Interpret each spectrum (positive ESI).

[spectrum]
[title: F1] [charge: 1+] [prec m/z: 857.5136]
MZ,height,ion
67.0549,0.079,C5H7+
71.0863,0.031,
81.0704,0.096,C6H9+
95.0860,0.080,C7H11+
203.0527,0.052,C6H12NaO6+
265.0078,0.036,
283.0189,1.000,C6H13NaO9P+
300.9801,0.036,
575.5034,0.114,
597.4841,0.061,
857.5096,0.141,C43H79NaO13P+ (precursor)
-> C43H79NaO13P+; most likely C43H79O13P as [M+Na]+. No structure assigned. Likely class: Glycerophospholipids. Eluted at 11.4 min. Collision energy 40.

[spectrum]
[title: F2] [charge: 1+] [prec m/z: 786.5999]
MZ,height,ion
60.0814,0.044,C3H10N+
86.0969,0.212,C5H12N+
124.9999,0.174,C2H6O4P+
184.0733,1.000,C5H15NO4P+
-> Fragments are those of a phosphatidylcholine. Mass fits PC 36:2, C44H84NO8P, as [M+H]+. Eluted at 11.3 min. Collision energy 40.

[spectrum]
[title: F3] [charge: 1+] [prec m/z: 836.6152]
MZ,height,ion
67.0549,0.152,C5H7+
68.0534,0.032,
69.0705,0.164,C5H9+
71.0736,0.125,
71.0865,0.046,C5H11+
79.0548,0.072,C6H7+
81.0705,0.183,C6H9+
83.0859,0.118,C6H11+
86.0970,0.647,C5H12N+
93.0704,0.090,C7H9+
95.0858,0.209,C7H11+
97.1017,0.054,C7H13+
109.1014,0.079,C8H13+
121.1010,0.055,C9H13+
121.1291,0.040,
135.1168,0.045,C10H15+
146.9818,1.000,C2H5NaO4P+
149.1320,0.043,C11H17+
184.0739,0.081,
193.8261,0.033,
300.9444,0.181,
300.9881,0.120,
498.3622,0.040,
631.5698,0.081,
653.5522,0.408,
710.8394,0.101,
777.5466,0.513,
778.5459,0.072,
836.6118,0.869,C46H88NNaO8P+ (precursor)
-> [M+Na]+ of PC 38:2, C46H88NO8P. This ion alone may not settle the call. Eluted at 11.3 min. Collision energy 40.

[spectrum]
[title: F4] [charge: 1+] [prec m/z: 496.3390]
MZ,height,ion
57.0705,0.045,C4H9+
60.0814,0.094,C3H10N+
71.0734,0.043,
86.0968,0.315,C5H12N+
104.1072,0.738,C5H14NO+
124.9999,0.228,C2H6O4P+
184.0733,1.000,C5H15NO4P+
300.9727,0.054,
327.0783,0.034,
328.0811,0.038,
478.3294,0.085,C24H49NO6P+ (H2O lost)
496.3387,0.464,C24H51NO7P+ (precursor)
-> Fragments are those of a lysophosphatidylcholine. Mass fits LPC 16:0, C24H50NO7P, as [M+H]+. Eluted at 11.3 min. Collision energy 40.

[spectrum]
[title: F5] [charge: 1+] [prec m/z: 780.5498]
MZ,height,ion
55.0548,0.041,C4H7+
57.0706,0.100,C4H9+
67.0550,0.149,C5H7+
69.0707,0.065,C5H9+
71.0736,0.093,
71.0861,0.089,C5H11+
79.0545,0.042,C6H7+
81.0704,0.205,C6H9+
83.0858,0.036,
85.1016,0.043,C6H13+
86.0969,0.617,C5H12N+
93.0699,0.040,
95.0859,0.150,C7H11+
109.1014,0.074,C8H13+
123.1167,0.039,
146.9816,1.000,C2H5NaO4P+
300.9741,0.081,
575.5033,0.077,
597.4850,0.541,
598.4861,0.055,
721.4771,0.525,C39H71NaO8P+ (C3H9N lost)
722.4809,0.051,
780.5503,0.643,C42H80NNaO8P+ (precursor)
-> The ion is C42H80NNaO8P+. Likely class: Glycerophospholipids. Eluted at 11.4 min. Collision energy 40.

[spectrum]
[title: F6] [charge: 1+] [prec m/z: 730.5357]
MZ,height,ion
60.0815,0.040,C3H10N+
86.0969,0.209,C5H12N+
124.9999,0.169,C2H6O4P+
184.0734,1.000,C5H15NO4P+
214.7963,0.069,
-> phosphatidylcholine; PC 32:2; C40H76NO8P; [M+H]+. Eluted at 11.3 min. Collision energy 40.

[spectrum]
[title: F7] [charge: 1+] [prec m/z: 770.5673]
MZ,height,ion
60.0814,0.032,
86.0969,0.222,C5H12N+
124.9999,0.166,C2H6O4P+
184.0734,1.000,C5H15NO4P+
300.9692,0.043,
601.5175,0.064,
770.5767,0.031,C43H81NO8P+ (precursor)
-> The ion is C43H81NO8P+. Eluted at 11.3 min. Collision energy 40.

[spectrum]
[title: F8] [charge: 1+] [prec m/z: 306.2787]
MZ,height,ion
55.0550,0.041,C4H7+
67.0549,0.047,C5H7+
69.0705,0.045,C5H9+
79.0549,0.011,C6H7+
81.0704,0.043,C6H9+
83.0861,0.015,C6H11+
85.0527,0.013,
86.0602,0.007,C4H8NO+
93.0702,0.009,C7H9+
95.0859,0.033,C7H11+
97.1015,0.005,C7H13+
98.0604,0.095,C5H8NO+
107.0856,0.006,C8H11+
109.1014,0.010,C8H13+
112.0759,0.012,C6H10NO+
154.1226,0.006,C9H16NO+
168.1384,0.005,C10H18NO+
196.1698,0.005,C12H22NO+
208.1698,0.009,C13H22NO+ (C7H14 lost)
222.1851,0.005,C14H24NO+ (C6H12 lost)
300.9460,0.008,
306.2786,1.000,C20H36NO+ (precursor)
-> The ion is C20H36NO+. May be an in-source fragment. Eluted at 11.2 min. Collision energy 40.

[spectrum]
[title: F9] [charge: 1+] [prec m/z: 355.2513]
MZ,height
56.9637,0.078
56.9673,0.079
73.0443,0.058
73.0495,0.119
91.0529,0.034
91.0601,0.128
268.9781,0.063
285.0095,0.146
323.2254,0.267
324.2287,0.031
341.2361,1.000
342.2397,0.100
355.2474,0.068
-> Unassigned. Eluted at 11.3 min. Collision energy 40.

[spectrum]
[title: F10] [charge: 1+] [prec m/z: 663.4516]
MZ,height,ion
57.0706,0.450,
147.1174,0.078,
233.0371,0.061,
251.0471,0.108,
300.9483,0.152,
300.9895,0.063,
327.0776,1.000,C18H16O4P+
328.0800,0.056,
383.1403,0.701,C22H24O4P+
384.1429,0.055,
439.2028,0.782,C26H32O4P+
440.2118,0.064,
483.7757,0.034,
495.2654,0.567,C30H40O4P+
496.2680,0.071,
551.3273,0.728,C34H48O4P+
552.3331,0.062,
607.3901,0.667,C38H56O4P+ (C4H8 lost)
608.3900,0.080,
-> C42H63O4P, [M+H]+: Tris(2,4-di-tert-butylphenyl)phosphate or an isomer (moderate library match). CC(C)(C)c1ccc(OP(=O)(Oc2ccc(C(C)(C)C)cc2C(C)(C)C)Oc2ccc(C(C)(C)C)cc2C(C)(C)C)c(C(C)(C)C)c1. Eluted at 11.4 min. Collision energy 40.

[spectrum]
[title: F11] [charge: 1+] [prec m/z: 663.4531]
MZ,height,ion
57.0707,0.479,
90.9769,0.036,
91.0545,0.050,
147.1167,0.068,
233.0362,0.043,
251.0472,0.160,
300.9438,0.074,
300.9876,0.052,
327.0782,1.000,C18H16O4P+
328.0815,0.049,
383.1405,0.771,C22H24O4P+
383.1966,0.033,
384.1419,0.046,
439.2032,0.817,C26H32O4P+
440.2062,0.060,
495.2659,0.642,C30H40O4P+
496.2684,0.037,
527.1855,0.040,
551.3282,0.787,C34H48O4P+
552.3322,0.073,
607.3905,0.739,C38H56O4P+ (C4H8 lost)
608.3931,0.096,
-> [M+H]+ of C42H63O4P. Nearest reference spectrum Tris(2,4-di-tert-butylphenyl)phosphate, CC(C)(C)c1ccc(OP(=O)(Oc2ccc(C(C)(C)C)cc2C(C)(C)C)Oc2ccc(C(C)(C)C)cc2C(C)(C)C)c(C(C)(C)C)c1; the fit is partial, so an isomer is as likely. Eluted at 11.3 min. Collision energy 40.

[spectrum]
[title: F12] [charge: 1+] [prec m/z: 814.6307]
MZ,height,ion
60.0814,0.033,
86.0969,0.221,C5H12N+
124.9999,0.187,C2H6O4P+
184.0734,1.000,C5H15NO4P+
185.0776,0.033,
217.0134,0.056,
-> Fragments are those of a phosphatidylcholine. Mass fits PC 38:2, C46H88NO8P, as [M+H]+. Eluted at 11.4 min. Collision energy 40.

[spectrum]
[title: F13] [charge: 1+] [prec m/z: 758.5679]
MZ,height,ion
60.0815,0.040,
86.0969,0.223,C5H12N+
124.9999,0.170,C2H6O4P+
184.0733,1.000,C5H15NO4P+
758.5692,0.035,C42H81NO8P+ (precursor)
-> [M+H]+ of PC 34:2, C42H80NO8P (rule-based lipid annotation). Eluted at 11.4 min. Collision energy 40.

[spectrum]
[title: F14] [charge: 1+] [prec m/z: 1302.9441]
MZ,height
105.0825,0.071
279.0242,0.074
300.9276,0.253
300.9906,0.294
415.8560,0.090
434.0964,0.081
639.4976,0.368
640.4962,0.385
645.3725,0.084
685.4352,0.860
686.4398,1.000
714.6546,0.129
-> No annotation. Eluted at 11.3 min. Collision energy 40.

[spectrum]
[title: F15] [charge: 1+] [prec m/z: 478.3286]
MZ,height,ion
57.0707,0.058,C4H9+
71.0736,0.105,
71.0862,0.040,C5H11+
81.0704,0.020,
85.1018,0.022,C6H13+
86.0969,0.555,C5H12N+
90.9772,0.036,
95.0859,0.026,C7H11+
98.9845,0.046,H4O4P+
124.9999,0.193,C2H6O4P+
136.9996,0.018,
163.0155,0.224,C5H8O4P+
181.0257,0.032,C5H10O5P+
184.0734,0.071,C5H15NO4P+
215.1539,0.020,
215.1806,0.024,C16H23+
419.2559,0.049,C21H40O6P+ (C3H9N lost)
478.3285,1.000,C24H49NO6P+ (precursor)
-> [M+H-H2O]+ of LPC 16:0, C24H50NO7P. Eluted at 11.3 min. Collision energy 40.

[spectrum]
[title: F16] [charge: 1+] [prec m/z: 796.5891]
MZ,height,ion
60.0816,0.044,C3H10N+
67.0550,0.047,C5H7+
71.0737,0.064,
81.0704,0.047,C6H9+
86.0969,0.455,C5H12N+
95.0859,0.060,C7H11+
124.9999,0.206,C2H6O4P+
146.9823,0.037,
162.9557,0.217,
184.0734,1.000,C5H15NO4P+
195.0033,0.052,
300.9545,0.058,
337.2730,0.056,C21H37O3+
737.4516,0.188,
738.4587,0.032,
-> Ion formula probably C45H83NO8P+. Eluted at 11.3 min. Collision energy 40.

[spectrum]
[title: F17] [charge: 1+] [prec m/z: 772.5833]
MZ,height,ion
60.0815,0.036,
86.0969,0.195,C5H12N+
125.0000,0.166,C2H6O4P+
184.0733,1.000,C5H15NO4P+
772.5790,0.037,C43H83NO8P+ (precursor)
-> The ion is C43H83NO8P+. Likely class: Glycerophospholipids. Eluted at 11.3 min. Collision energy 40.

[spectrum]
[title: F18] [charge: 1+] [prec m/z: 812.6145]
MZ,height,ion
60.0814,0.038,
86.0969,0.246,C5H12N+
124.9999,0.190,C2H6O4P+
184.0733,1.000,C5H15NO4P+
185.0770,0.033,
-> [M+H]+ of PC 38:3, C46H86NO8P. Eluted at 11.4 min. Collision energy 40.

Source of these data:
Species: Triticum aestivum
MS platform: Thermo Q Exactive HF-X Orbitrap
Run details: method: positive polarity, C18; strain: Zhoumai 22; material: grain; extract: 80% methanol; cultivar: ZM22; chromatography: Reversed phase; Thermo Hypersil GOLD C18 (100 x 2.1mm, 1.9um)
Project: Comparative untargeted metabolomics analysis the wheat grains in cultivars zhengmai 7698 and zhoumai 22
